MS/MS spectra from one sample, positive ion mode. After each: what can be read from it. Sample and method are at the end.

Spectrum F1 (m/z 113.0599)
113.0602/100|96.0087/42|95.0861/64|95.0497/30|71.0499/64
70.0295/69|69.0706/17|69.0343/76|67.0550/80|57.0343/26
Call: Ion formula C6H9O2+; adduct and structure open. Confidence 1.00. Observed at 0.1 min.
Structure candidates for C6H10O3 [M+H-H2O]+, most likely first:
(Hydroxyethyl)methacrylate, C=C(C)C(=O)OCCO: 14%
not listed: 86%
Peak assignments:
57.0343 C3H5O+ (C3H4O lost)
67.0550 C5H7+ (CH2O2 lost)
69.0343 C4H5O+ (C2H4O lost)
69.0706 C5H9+ (CO2 lost)
71.0499 C4H7O+ (C2H2O lost)
95.0497 C6H7O+ (H2O lost)
113.0602 C6H9O2+ precursor

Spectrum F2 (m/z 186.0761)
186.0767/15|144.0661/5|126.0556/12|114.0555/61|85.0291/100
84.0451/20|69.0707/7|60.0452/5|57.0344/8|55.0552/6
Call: Ion formula C8H12NO4+; adduct and structure open. Confidence 0.99. Observed at 0.1 min.
Peak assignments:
55.0552 C4H7+
57.0344 C3H5O+
60.0452 C2H6NO+
69.0707 C5H9+
84.0451 C4H6NO+
85.0291 C4H5O2+
114.0555 C5H8NO2+ (C3H4O2 lost)
126.0556 C6H8NO2+ (C2H4O2 lost)
144.0661 C6H10NO3+ (C2H2O lost)
186.0767 C8H12NO4+ precursor

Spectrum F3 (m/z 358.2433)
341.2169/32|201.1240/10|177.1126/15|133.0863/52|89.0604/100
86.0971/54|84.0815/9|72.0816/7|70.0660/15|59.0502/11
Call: Ion formula C15H36NO8+; adduct and structure open. Likely class: Organooxygen compounds. Confidence 0.97. Observed at 2.3 min.
Peak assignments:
59.0502 C3H7O+
89.0604 C4H9O2+
133.0863 C6H13O3+
177.1126 C8H17O4+

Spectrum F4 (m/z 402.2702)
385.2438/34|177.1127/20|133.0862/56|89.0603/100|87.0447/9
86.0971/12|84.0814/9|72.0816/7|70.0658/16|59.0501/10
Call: C17H40NO9+; most likely C17H36O9 as [M+NH4]+. No structure assigned. Likely class: Organooxygen compounds. Confidence 0.91. Observed at 2.3 min.
Structure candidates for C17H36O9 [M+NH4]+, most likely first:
COCCOCCOCCOCCOCCOCCOCCOCCO: 23%
OCCOCCOCCOCCCOCCOCCOCCOCCO (in silico): 6%
OCCOCCOCCCOCCOCCOCCOCCOCCO (in silico): 3%
not listed: 68%
Peak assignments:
59.0501 C3H7O+
87.0447 C4H7O2+
89.0603 C4H9O2+
133.0862 C6H13O3+
177.1127 C8H17O4+
385.2438 C17H37O9+ (NH3 lost)

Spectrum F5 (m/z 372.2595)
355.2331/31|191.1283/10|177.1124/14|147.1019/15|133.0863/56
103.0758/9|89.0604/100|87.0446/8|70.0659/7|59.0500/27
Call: C16H38NO8+; most likely C16H34O8 as [M+NH4]+. No structure assigned. Likely class: Organooxygen compounds. Confidence 0.98. Observed at 2.3 min.
Structure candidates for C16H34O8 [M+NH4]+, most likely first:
COCCOCCOCCOCCOCCOCCOCCOC: 8%
CC(O)COC(C)COCCOCCOCCOCCOCCO (in silico): 6%
OCCCOCCOCCOCCOCCOCCOCCCO: 4%
not listed: 82%
Peak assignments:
59.0500 C3H7O+
87.0446 C4H7O2+
89.0604 C4H9O2+
103.0758 C5H11O2+
133.0863 C6H13O3+
147.1019 C7H15O3+
177.1124 C8H17O4+
191.1283 C9H19O4+
355.2331 C16H35O8+ (NH3 lost)

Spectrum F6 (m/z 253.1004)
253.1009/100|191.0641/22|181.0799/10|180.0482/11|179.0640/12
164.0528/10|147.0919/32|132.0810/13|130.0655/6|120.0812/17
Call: Ion formula probably C12H17N2O2S+. Confidence 0.54. Observed at 2.3 min.
Peak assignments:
120.0812 C8H10N+
130.0655 C9H8N+
132.0810 C9H10N+
147.0919 C9H11N2+
164.0528 C9H10NS+ (C3H7NO2 lost)
179.0640 C9H11N2S+ (C3H6O2 lost)
180.0482 C9H10NOS+ (C3H7NO lost)
181.0799 C9H13N2S+ (C3H4O2 lost)
191.0641 C10H11N2S+ (C2H6O2 lost)
253.1009 C12H17N2O2S+ precursor

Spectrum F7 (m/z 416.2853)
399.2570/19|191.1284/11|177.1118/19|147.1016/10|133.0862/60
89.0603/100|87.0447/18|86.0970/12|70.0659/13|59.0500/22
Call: C18H42NO9+; most likely C18H38O9 as [M+NH4]+. No structure assigned. Likely class: Organooxygen compounds. Confidence 0.98. Observed at 2.3 min.
Structure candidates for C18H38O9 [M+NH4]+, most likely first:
CC(O)COC(C)COCCOCCOCCOCCOCCOCCO (in silico): 13%
COCCOCCOCCOCCOCCOCCOCCOCCCO: 5%
COCCOCCOCCOCCOCCOCCOCCOCCOC: 5%
CC(CO)OCC(C)OCCOCCOCCOCCOCCOCCO (in silico): 3%
not listed: 74%
Peak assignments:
59.0500 C3H7O+
87.0447 C4H7O2+
89.0603 C4H9O2+
133.0862 C6H13O3+
147.1016 C7H15O3+
191.1284 C9H19O4+

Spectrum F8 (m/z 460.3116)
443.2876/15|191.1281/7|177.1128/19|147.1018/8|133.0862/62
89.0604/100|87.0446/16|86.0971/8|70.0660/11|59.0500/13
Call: C20H46NO10+; most likely C20H42O10 as [M+NH4]+. No structure assigned. Likely class: Organooxygen compounds. Confidence 0.96. Observed at 2.4 min.
Structure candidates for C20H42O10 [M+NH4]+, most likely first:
CC(O)COC(C)COCCOCCOCCOCCOCCOCCOCCO (in silico): 9%
CC(CO)OCC(C)OCCOCCOCCOCCOCCOCCOCCO (in silico): 6%
not listed: 85%
Peak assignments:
59.0500 C3H7O+
87.0446 C4H7O2+
89.0604 C4H9O2+
133.0862 C6H13O3+
147.1018 C7H15O3+
177.1128 C8H17O4+
191.1281 C9H19O4+
443.2876 C20H43O10+ (NH3 lost)

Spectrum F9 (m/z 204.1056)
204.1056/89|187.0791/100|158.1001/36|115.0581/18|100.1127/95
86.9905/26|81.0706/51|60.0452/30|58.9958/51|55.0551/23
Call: C9H18NO2S+; most likely C9H17NO2S as [M+H]+. No structure assigned. Likely class: Carboxylic acids and derivatives. Confidence 0.98. Observed at 2.4 min.
Structure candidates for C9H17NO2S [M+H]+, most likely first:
2-pentyl-1,3-thiazolidine-4-carboxylic acid, CCCCCC1NC(C(=O)O)CS1: 27%
2-pentan-2-yl-1,3-thiazolidine-4-carboxylic acid, CCCC(C)C1NC(C(=O)O)CS1: 12%
CC(C)CCC1NC(C(=O)O)CS1 (in silico): 4%
CCC(C)CC1NC(C(=O)O)CS1 (in silico): 3%
not listed: 54%
Peak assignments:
55.0551 C4H7+
58.9958 C2H3S+
60.0452 C2H6NO+
81.0706 C6H9+
86.9905 C3H3OS+
100.1127 C6H14N+
115.0581 C6H11S+ (C3H7NO2 lost)
158.1001 C8H16NS+ (CH2O2 lost)
187.0791 C9H15O2S+ (NH3 lost)
204.1056 C9H18NO2S+ precursor

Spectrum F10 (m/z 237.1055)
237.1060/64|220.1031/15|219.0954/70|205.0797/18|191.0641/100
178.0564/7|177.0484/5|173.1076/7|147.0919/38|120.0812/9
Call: Formula C12H16N2OS ([M+H]+), rings plus double bonds: 6. No structure assigned. Observed at 2.4 min.
Peak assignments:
120.0812 C8H10N+
147.0919 C9H11N2+ (C3H6OS lost)
173.1076 C11H13N2+ (CH4OS lost)
177.0484 C9H9N2S+ (C3H8O lost)
191.0641 C10H11N2S+ (C2H6O lost)
205.0797 C11H13N2S+ (CH4O lost)
219.0954 C12H15N2S+ (H2O lost)
220.1031 C12H16N2S+•
237.1060 C12H17N2OS+ precursor

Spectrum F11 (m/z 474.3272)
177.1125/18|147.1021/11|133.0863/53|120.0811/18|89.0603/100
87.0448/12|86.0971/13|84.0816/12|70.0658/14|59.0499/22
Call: C21H48NO10+; most likely C21H44O10 as [M+NH4]+. No structure assigned. Likely class: Organooxygen compounds. Confidence 0.95. Observed at 2.4 min.
Structure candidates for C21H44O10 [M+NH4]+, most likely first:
CCOCCOCCOCCOCCOCCOCCOCCOCCOCCOC: 12%
not listed: 88%
Peak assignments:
59.0499 C3H7O+
87.0448 C4H7O2+
89.0603 C4H9O2+
133.0863 C6H13O3+
147.1021 C7H15O3+
177.1125 C8H17O4+

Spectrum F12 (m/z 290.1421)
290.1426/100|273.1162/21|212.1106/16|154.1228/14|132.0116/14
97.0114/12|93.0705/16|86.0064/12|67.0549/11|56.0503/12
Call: C13H24NO4S+; most likely C13H23NO4S as [M+H]+. No structure assigned. Likely class: Carboxylic acids and derivatives. Confidence 0.99. Observed at 2.4 min.
Structure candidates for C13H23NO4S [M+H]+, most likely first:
COC(=O)CCCCCCCC1NC(C(=O)O)CS1 (in silico): 19%
not listed: 81%
Peak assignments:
56.0503 C3H6N+
67.0549 C5H7+
86.0064 C3H4NS+
93.0705 C7H9+
97.0114 C5H5S+
132.0116 C4H6NO2S+
154.1228 C9H16NO+
212.1106 C11H18NOS+ (C2H6O3 lost)
273.1162 C13H21O4S+ (NH3 lost)
290.1426 C13H24NO4S+ precursor

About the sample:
Organism or sample type: Mus musculus
Instrument: Q Exactive Plus
Sample: extract: methanol-water then dichloromethane-methanol; method: C8 reverse phase, positive polarity, ddMS2, Q Exactive Plus; latitude and longitude as deposited: 35.19 N, 97.44 W; health: healthy; treatment: uninfected control; material: lung tissue
Data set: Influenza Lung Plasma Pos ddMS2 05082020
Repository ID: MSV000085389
